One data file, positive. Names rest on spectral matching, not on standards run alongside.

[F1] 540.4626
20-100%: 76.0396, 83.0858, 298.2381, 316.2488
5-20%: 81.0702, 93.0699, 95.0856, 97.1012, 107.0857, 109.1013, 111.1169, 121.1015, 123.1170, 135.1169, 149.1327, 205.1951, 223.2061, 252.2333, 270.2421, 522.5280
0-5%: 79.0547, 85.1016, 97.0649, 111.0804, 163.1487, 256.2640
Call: Ion formula C32H62NO5+; adduct and structure open. Class: Carboxylic acids and derivatives. (p = 1.00). RT = 11.7 min.
Annotated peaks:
- 76.0396 = C2H6NO2+
- 81.0702 = C6H9+
- 83.0858 = C6H11+
- 93.0699 = C7H9+
- 95.0856 = C7H11+
- 97.0649 = C6H9O+
- 97.1012 = C7H13+
- 107.0857 = C8H11+
- 109.1013 = C8H13+
- 111.1169 = C8H15+
- 123.1170 = C9H15+
- 135.1169 = C10H15+
- 149.1327 = C11H17+
- 205.1951 = C15H25+
- 223.2061 = C15H27O+
- 252.2333 = C16H30NO+
- 270.2421 = C16H32NO2+
- 298.2381 = C17H32NO3+
- 316.2488 = C17H34NO4+

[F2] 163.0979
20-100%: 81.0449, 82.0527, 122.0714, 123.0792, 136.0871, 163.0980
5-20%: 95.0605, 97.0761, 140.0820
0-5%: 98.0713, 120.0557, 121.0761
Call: Ion formula C8H11N4+; adduct and structure open. (p = 1.00). RT = 11.4 min.
Annotated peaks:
- 81.0449 = C4H5N2+ loss of C4H6N2
- 95.0605 = C5H7N2+ loss of C3H4N2
- 97.0761 = C5H9N2+ loss of C3H2N2
- 122.0714 = C6H8N3+ loss of C2H3N
- 123.0792 = C6H9N3+•
- 136.0871 = C7H10N3+ loss of HCN
- 163.0980 = precursor

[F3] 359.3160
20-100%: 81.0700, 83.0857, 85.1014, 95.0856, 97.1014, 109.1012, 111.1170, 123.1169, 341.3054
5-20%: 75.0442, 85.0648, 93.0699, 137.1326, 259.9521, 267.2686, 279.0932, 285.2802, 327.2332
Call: Level 3: C21H42O4 | [M+H]+ | MG 18:0 or isomer. Branching and the place of the chain on the backbone are not determined. Belongs to monoacylglycerol. RT = 11.7 min.
Annotated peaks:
- 75.0442 = C3H7O2+
- 81.0700 = C6H9+
- 83.0857 = C6H11+
- 85.0648 = C5H9O+
- 85.1014 = C6H13+
- 95.0856 = C7H11+
- 97.1014 = C7H13+
- 109.1012 = C8H13+
- 111.1170 = C8H15+
- 123.1169 = C9H15+
- 137.1326 = C10H17+
- 267.2686 = C18H35O+ loss of C3H8O3
- 341.3054 = C21H41O3+ loss of H2O

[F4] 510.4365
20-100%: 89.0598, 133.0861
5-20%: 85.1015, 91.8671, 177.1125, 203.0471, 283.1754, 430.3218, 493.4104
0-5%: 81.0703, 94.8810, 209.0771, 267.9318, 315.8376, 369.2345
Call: C27H60NO7+; most likely C27H56O7 as [M+NH4]+. No structure assigned. Class: Organooxygen compounds. (p = 0.95). RT = 11.6 min.
Annotated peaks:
- 81.0703 = C6H9+
- 85.1015 = C6H13+
- 283.1754 = C12H27O7+
- 493.4104 = C27H57O7+ loss of NH3
Structure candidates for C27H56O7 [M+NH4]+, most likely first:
- CCCCCCCCCCCCCCCOCCOCCOCCOCCOCCOCCO: 0.50
- none of these: 0.50

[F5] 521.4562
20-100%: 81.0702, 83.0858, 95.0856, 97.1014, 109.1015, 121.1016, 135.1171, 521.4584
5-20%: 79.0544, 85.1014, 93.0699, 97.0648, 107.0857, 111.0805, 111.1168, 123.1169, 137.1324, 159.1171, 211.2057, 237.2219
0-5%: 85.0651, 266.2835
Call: Ion formula C33H61O4+; adduct and structure open. Class: Glycerolipids. (p = 0.99). RT = 11.3 min.
Annotated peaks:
- 79.0544 = C6H7+
- 81.0702 = C6H9+
- 83.0858 = C6H11+
- 85.0651 = C5H9O+
- 85.1014 = C6H13+
- 93.0699 = C7H9+
- 95.0856 = C7H11+
- 97.0648 = C6H9O+
- 97.1014 = C7H13+
- 107.0857 = C8H11+
- 109.1015 = C8H13+
- 111.0805 = C7H11O+
- 111.1168 = C8H15+
- 123.1169 = C9H15+
- 135.1171 = C10H15+
- 137.1324 = C10H17+
- 159.1171 = C12H15+
- 211.2057 = C14H27O+
- 237.2219 = C16H29O+
- 521.4584 = precursor

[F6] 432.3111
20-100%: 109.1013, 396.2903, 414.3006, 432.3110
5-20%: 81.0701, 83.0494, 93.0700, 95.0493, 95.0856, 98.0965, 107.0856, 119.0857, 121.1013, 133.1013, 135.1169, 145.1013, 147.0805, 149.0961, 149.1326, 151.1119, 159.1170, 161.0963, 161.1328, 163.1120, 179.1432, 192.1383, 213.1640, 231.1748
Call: Ion formula C26H42NO4+; adduct and structure open. (p = 1.00). RT = 11.2 min.
Annotated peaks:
- 81.0701 = C6H9+
- 83.0494 = C5H7O+
- 93.0700 = C7H9+
- 95.0493 = C6H7O+
- 95.0856 = C7H11+
- 98.0965 = C6H12N+
- 107.0856 = C8H11+
- 109.1013 = C8H13+
- 119.0857 = C9H11+
- 135.1169 = C10H15+
- 147.0805 = C10H11O+
- 149.0961 = C10H13O+
- 149.1326 = C11H17+
- 151.1119 = C10H15O+
- 159.1170 = C12H15+
- 161.0963 = C11H13O+
- 161.1328 = C12H17+
- 163.1120 = C11H15O+
- 179.1432 = C12H19O+
- 192.1383 = C12H18NO+
- 213.1640 = C16H21+
- 231.1748 = C16H23O+
- 396.2903 = C26H38NO2+ loss of 2 H2O
- 414.3006 = C26H40NO3+ loss of H2O
- 432.3110 = precursor

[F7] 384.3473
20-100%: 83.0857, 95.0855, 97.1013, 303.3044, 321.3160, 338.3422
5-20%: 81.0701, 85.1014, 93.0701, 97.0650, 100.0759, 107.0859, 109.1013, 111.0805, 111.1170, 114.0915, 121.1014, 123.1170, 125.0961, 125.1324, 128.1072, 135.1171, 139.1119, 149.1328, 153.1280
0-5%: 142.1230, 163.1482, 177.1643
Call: C23H46NO3+; most likely C23H45NO3 as [M+H]+. No structure assigned. (p = 0.98). RT = 11.5 min.
Annotated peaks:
- 81.0701 = C6H9+
- 83.0857 = C6H11+
- 85.1014 = C6H13+
- 93.0701 = C7H9+
- 95.0855 = C7H11+
- 97.0650 = C6H9O+
- 97.1013 = C7H13+
- 100.0759 = C5H10NO+
- 107.0859 = C8H11+
- 109.1013 = C8H13+
- 111.0805 = C7H11O+
- 111.1170 = C8H15+
- 114.0915 = C6H12NO+
- 123.1170 = C9H15+
- 125.0961 = C8H13O+
- 125.1324 = C9H17+
- 128.1072 = C7H14NO+
- 135.1171 = C10H15+
- 139.1119 = C9H15O+
- 142.1230 = C8H16NO+
- 149.1328 = C11H17+
- 153.1280 = C10H17O+
- 163.1482 = C12H19+
- 177.1643 = C13H21+
- 303.3044 = C22H39+ loss of CH7NO3
- 321.3160 = C22H41O+ loss of CH5NO2
- 338.3422 = C22H44NO+ loss of CH2O2
Structure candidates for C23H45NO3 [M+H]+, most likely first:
- 23-amino-23-oxotricosanoic acid, NC(=O)CCCCCCCCCCCCCCCCCCCCCC(=O)O: 0.14
- none of these: 0.86

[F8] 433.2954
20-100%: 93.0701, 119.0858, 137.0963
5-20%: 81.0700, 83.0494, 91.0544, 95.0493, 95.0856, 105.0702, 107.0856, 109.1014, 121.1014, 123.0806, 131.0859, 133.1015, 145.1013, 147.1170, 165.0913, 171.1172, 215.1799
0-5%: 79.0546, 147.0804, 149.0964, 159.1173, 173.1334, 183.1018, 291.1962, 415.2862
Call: Ion formula probably C26H41O5+. (p = 0.87). RT = 11.4 min.
Annotated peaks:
- 79.0546 = C6H7+
- 81.0700 = C6H9+
- 83.0494 = C5H7O+
- 91.0544 = C7H7+
- 93.0701 = C7H9+
- 95.0493 = C6H7O+
- 95.0856 = C7H11+
- 105.0702 = C8H9+
- 107.0856 = C8H11+
- 109.1014 = C8H13+
- 119.0858 = C9H11+
- 123.0806 = C8H11O+
- 131.0859 = C10H11+
- 137.0963 = C9H13O+
- 147.0804 = C10H11O+
- 147.1170 = C11H15+
- 149.0964 = C10H13O+
- 159.1173 = C12H15+
- 165.0913 = C10H13O2+
- 171.1172 = C13H15+
- 173.1334 = C13H17+
- 183.1018 = C10H15O3+
- 215.1799 = C16H23+
- 291.1962 = C18H27O3+ loss of C8H14O2

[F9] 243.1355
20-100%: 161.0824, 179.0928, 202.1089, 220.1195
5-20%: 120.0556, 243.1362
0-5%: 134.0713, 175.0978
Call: Ion formula C12H15N6+; adduct and structure open. This ion alone may not settle the call. (p = 0.98). RT = 11.6 min.
Annotated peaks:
- 120.0556 = C6H6N3+ loss of C6H9N3
- 161.0824 = C8H9N4+ loss of C4H6N2
- 202.1089 = C10H12N5+ loss of C2H3N
- 243.1362 = precursor

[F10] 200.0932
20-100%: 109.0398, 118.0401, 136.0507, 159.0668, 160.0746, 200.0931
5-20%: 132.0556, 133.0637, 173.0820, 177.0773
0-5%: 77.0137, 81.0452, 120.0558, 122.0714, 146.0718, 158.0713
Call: Ion formula C10H10N5+; adduct and structure open. (p = 0.93). RT = 11.5 min.
Annotated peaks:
- 118.0401 = C6H4N3+ loss of C4H6N2
- 132.0556 = C7H6N3+ loss of C3H4N2
- 133.0637 = C7H7N3+•
- 159.0668 = C8H7N4+ loss of C2H3N
- 160.0746 = C8H8N4+•
- 173.0820 = C9H9N4+ loss of HCN
- 200.0931 = precursor

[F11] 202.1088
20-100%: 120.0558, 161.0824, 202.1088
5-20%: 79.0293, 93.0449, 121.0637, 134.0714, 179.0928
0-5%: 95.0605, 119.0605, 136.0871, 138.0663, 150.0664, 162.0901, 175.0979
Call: Ion formula C10H12N5+; adduct and structure open. (p = 0.99). RT = 11.7 min.
Annotated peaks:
- 79.0293 = C4H3N2+ loss of C6H9N3
- 93.0449 = C5H5N2+ loss of C5H7N3
- 120.0558 = C6H6N3+ loss of C4H6N2
- 134.0714 = C7H8N3+ loss of C3H4N2
- 161.0824 = C8H9N4+ loss of C2H3N
- 175.0979 = C9H11N4+ loss of HCN
- 202.1088 = precursor

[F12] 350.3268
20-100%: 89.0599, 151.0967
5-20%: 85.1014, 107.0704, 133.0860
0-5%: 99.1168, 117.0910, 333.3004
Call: C19H44NO4+; most likely C19H40O4 as [M+NH4]+. No structure assigned. Class: Organooxygen compounds. (p = 0.94). RT = 11.1 min.
Annotated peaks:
- 85.1014 = C6H13+
- 107.0704 = C4H11O3+
- 117.0910 = C6H13O2+
- 151.0967 = C6H15O4+ loss of C13H29N
Structure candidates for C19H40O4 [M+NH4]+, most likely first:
- 2-[2-(2-tridecoxyethoxy)ethoxy]ethanol, CCCCCCCCCCCCCOCCOCCOCCO: 0.50
- 2-[2-(2-tridecan-2-yloxyethoxy)ethoxy]ethanol, CCCCCCCCCCCC(C)OCCOCCOCCO: 0.09
- none of these: 0.41

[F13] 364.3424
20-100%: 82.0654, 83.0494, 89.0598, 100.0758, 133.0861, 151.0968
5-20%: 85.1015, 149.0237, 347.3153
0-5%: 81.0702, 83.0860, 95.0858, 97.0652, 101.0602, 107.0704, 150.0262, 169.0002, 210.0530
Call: Ion formula C20H46NO4+; adduct and structure open. Class: Organooxygen compounds. (p = 0.98). RT = 11.4 min.
Annotated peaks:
- 83.0494 = C5H7O+
- 83.0860 = C6H11+
- 85.1015 = C6H13+
- 151.0968 = C6H15O4+
- 347.3153 = C20H43O4+ loss of NH3

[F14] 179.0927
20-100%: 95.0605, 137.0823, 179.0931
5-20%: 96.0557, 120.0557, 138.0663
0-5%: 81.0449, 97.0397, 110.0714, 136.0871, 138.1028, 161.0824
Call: Ion formula C8H11N4O+; adduct and structure open. (p = 1.00). RT = 11.2 min.
Annotated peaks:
- 95.0605 = C5H7N2+ loss of C3H4N2O
- 96.0557 = C4H6N3+ loss of C4H5NO
- 97.0397 = C4H5N2O+ loss of C4H6N2
- 110.0714 = C5H8N3+ loss of C3H3NO
- 120.0557 = C6H6N3+ loss of C2H5NO
- 137.0823 = C6H9N4+ loss of C2H2O
- 138.0663 = C6H8N3O+ loss of C2H3N
- 179.0931 = precursor

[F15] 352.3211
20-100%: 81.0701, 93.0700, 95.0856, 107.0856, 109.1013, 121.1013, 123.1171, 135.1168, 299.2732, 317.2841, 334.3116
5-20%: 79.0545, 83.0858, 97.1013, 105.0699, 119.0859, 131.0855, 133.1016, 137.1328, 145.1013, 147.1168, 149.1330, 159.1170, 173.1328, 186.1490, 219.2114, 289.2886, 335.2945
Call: Ion formula C22H42NO2+; adduct and structure open. (p = 1.00). RT = 11.2 min.
Annotated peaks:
- 79.0545 = C6H7+
- 81.0701 = C6H9+
- 83.0858 = C6H11+
- 93.0700 = C7H9+
- 95.0856 = C7H11+
- 97.1013 = C7H13+
- 105.0699 = C8H9+
- 107.0856 = C8H11+
- 109.1013 = C8H13+
- 119.0859 = C9H11+
- 123.1171 = C9H15+
- 131.0855 = C10H11+
- 135.1168 = C10H15+
- 137.1328 = C10H17+
- 147.1168 = C11H15+
- 149.1330 = C11H17+
- 159.1170 = C12H15+ loss of C10H27NO2
- 173.1328 = C13H17+ loss of C9H25NO2
- 186.1490 = C10H20NO2+ loss of C12H22
- 219.2114 = C16H27+ loss of C6H15NO2
- 289.2886 = C21H37+ loss of CH5NO2
- 299.2732 = C22H35+ loss of 2 H2O + NH3
- 317.2841 = C22H37O+ loss of H2O + NH3
- 334.3116 = C22H40NO+ loss of H2O
- 335.2945 = C22H39O2+ loss of NH3

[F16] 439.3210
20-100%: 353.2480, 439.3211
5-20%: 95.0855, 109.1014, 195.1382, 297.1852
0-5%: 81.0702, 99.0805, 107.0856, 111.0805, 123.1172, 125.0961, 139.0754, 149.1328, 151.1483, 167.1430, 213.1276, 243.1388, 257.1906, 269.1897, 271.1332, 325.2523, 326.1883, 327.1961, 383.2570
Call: Ion formula C29H43O3+; adduct and structure open. (p = 0.97). RT = 11.2 min.
Annotated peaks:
- 95.0855 = C7H11+
- 109.1014 = C8H13+
- 125.0961 = C8H13O+
- 149.1328 = C11H17+
- 195.1382 = C12H19O2+
- 297.1852 = C20H25O2+ loss of C9H18O
- 327.1961 = C21H27O3+ loss of C8H16
- 353.2480 = C24H33O2+ loss of C5H10O
- 439.3211 = precursor

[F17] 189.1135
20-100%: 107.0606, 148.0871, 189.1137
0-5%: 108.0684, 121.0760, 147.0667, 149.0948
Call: Ion formula C10H13N4+; adduct and structure open. (p = 0.99). RT = 11.6 min.
Annotated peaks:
- 107.0606 = C6H7N2+ loss of C4H6N2
- 148.0871 = C8H10N3+ loss of C2H3N
- 189.1137 = precursor

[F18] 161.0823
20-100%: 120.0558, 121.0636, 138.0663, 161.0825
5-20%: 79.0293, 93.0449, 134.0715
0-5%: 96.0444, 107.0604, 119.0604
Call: Ion formula C8H9N4+; adduct and structure open. (p = 1.00). RT = 11.5 min.
Annotated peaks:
- 79.0293 = C4H3N2+ loss of C4H6N2
- 93.0449 = C5H5N2+ loss of C3H4N2
- 120.0558 = C6H6N3+ loss of C2H3N
- 121.0636 = C6H7N3+•
- 134.0715 = C7H8N3+ loss of HCN
- 161.0825 = precursor

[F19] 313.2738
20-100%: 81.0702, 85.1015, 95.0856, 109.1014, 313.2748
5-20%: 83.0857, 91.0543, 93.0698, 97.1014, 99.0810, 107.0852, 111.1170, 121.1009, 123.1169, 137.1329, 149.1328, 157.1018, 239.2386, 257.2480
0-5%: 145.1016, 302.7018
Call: Ion formula C19H37O3+; adduct and structure open. (p = 1.00). RT = 11.2 min.
Annotated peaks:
- 81.0702 = C6H9+
- 83.0857 = C6H11+
- 85.1015 = C6H13+
- 91.0543 = C7H7+
- 93.0698 = C7H9+
- 95.0856 = C7H11+
- 97.1014 = C7H13+
- 99.0810 = C6H11O+
- 107.0852 = C8H11+
- 109.1014 = C8H13+
- 111.1170 = C8H15+
- 123.1169 = C9H15+ loss of C10H22O3
- 137.1329 = C10H17+ loss of C9H20O3
- 149.1328 = C11H17+ loss of C8H20O3
- 257.2480 = C16H33O2+ loss of C3H4O
- 313.2748 = precursor

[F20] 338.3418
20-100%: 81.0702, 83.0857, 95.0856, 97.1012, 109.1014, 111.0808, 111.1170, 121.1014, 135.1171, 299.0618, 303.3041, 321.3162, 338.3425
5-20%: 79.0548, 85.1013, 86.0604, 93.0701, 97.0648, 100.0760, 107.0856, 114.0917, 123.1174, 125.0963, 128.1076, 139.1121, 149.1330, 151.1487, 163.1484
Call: Ion formula C22H44NO+; adduct and structure open. (p = 1.00). RT = 11.5 min.
Annotated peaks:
- 79.0548 = C6H7+
- 81.0702 = C6H9+
- 83.0857 = C6H11+
- 85.1013 = C6H13+
- 86.0604 = C4H8NO+
- 93.0701 = C7H9+
- 95.0856 = C7H11+
- 97.0648 = C6H9O+
- 97.1012 = C7H13+
- 100.0760 = C5H10NO+
- 107.0856 = C8H11+
- 109.1014 = C8H13+
- 111.0808 = C7H11O+
- 111.1170 = C8H15+
- 114.0917 = C6H12NO+
- 123.1174 = C9H15+
- 125.0963 = C8H13O+
- 128.1076 = C7H14NO+
- 135.1171 = C10H15+
- 139.1121 = C9H15O+ loss of C13H29N
- 149.1330 = C11H17+ loss of C11H27NO
- 151.1487 = C11H19+ loss of C11H25NO
- 163.1484 = C12H19+ loss of C10H25NO
- 303.3041 = C22H39+ loss of H2O + NH3
- 321.3162 = C22H41O+ loss of NH3
- 338.3425 = precursor

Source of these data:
Source given for the study: environmental samples
Acquired on: Q Exactive
Preparation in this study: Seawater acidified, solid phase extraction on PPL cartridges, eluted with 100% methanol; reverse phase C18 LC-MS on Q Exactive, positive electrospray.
Extract: solid phase extraction (PPL), methanol
Method: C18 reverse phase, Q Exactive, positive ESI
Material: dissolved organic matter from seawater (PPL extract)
Title: Lab ETNP 2017 and 2018
Repository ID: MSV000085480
